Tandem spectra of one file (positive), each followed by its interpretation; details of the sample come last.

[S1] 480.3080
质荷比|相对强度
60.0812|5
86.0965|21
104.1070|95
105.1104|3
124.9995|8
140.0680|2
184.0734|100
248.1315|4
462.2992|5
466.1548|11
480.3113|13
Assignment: [M+H]+ of LPC 15:1, C23H46NO7P (rule-based lipid annotation). RT 336 s.
Annotated peaks: 60.0812 C3H10N+ | 86.0965 C5H12N+ | 104.1070 C5H14NO+ | 124.9995 C2H6O4P+ | 184.0734 C5H15NO4P+ | 462.2992 C23H45NO6P+ loss of H2O | 480.3113 C23H47NO7P+ (precursor)

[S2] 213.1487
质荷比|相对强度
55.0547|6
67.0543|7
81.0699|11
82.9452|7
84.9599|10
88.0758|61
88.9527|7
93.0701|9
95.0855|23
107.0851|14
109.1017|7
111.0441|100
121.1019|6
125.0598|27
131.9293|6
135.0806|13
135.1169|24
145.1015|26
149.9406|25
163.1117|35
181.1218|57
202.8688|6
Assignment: Likely formula C12H20O3 ([M+H]+, ion C12H21O3+). RT 337 s.
Annotated peaks: 55.0547 C4H7+ loss of C8H14O3 | 67.0543 C5H7+ loss of C7H14O3 | 81.0699 C6H9+ loss of C6H12O3 | 93.0701 C7H9+ loss of C5H12O3 | 95.0855 C7H11+ loss of C5H10O3 | 107.0851 C8H11+ loss of C4H10O3 | 109.1017 C8H13+ loss of C4H8O3 | 111.0441 C6H7O2+ loss of C6H14O | 121.1019 C9H13+ loss of C3H8O3 | 125.0598 C7H9O2+ loss of C5H12O | 135.0806 C9H11O+ loss of C3H10O2 | 135.1169 C10H15+ loss of C2H6O3 | 145.1015 C11H13+ loss of CH8O3 | 163.1117 C11H15O+ loss of CH6O2 | 181.1218 C11H17O2+ loss of CH4O
Structure candidates for C12H20O3 [M+H]+, most likely first: 3-hexylidene-4-methoxy-5-methyloxolan-2-one, CCCCCC=C1C(=O)OC(C)C1OC: 0.06 | 3-hexan-2-yl-4-(methoxymethyl)-2H-furan-5-one, CCCCC(C)C1=C(COC)C(=O)OC1: 0.04 | 5-methoxy-3,4-dimethyl-5-pentylfuran-2-one, CCCCCC1(OC)OC(=O)C(C)=C1C: 0.04 | other: 0.86

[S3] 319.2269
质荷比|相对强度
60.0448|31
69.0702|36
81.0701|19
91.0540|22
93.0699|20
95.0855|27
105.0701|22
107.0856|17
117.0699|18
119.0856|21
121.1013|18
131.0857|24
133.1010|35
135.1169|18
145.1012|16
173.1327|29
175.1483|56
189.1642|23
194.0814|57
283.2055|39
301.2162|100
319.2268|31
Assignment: Composition C20H31O3+; not identified further. RT 340 s.
Annotated peaks: 69.0702 C5H9+ | 81.0701 C6H9+ | 91.0540 C7H7+ | 93.0699 C7H9+ | 95.0855 C7H11+ | 105.0701 C8H9+ | 107.0856 C8H11+ | 117.0699 C9H9+ | 119.0856 C9H11+ | 121.1013 C9H13+ loss of C11H18O3 | 131.0857 C10H11+ loss of C10H20O3 | 133.1010 C10H13+ loss of C10H18O3 | 135.1169 C10H15+ loss of C10H16O3 | 145.1012 C11H13+ loss of C9H18O3 | 173.1327 C13H17+ loss of C7H14O3 | 175.1483 C13H19+ loss of C7H12O3 | 189.1642 C14H21+ loss of C6H10O3 | 283.2055 C20H27O+ loss of 2 H2O | 301.2162 C20H29O2+ loss of H2O | 319.2268 C20H31O3+ (precursor)
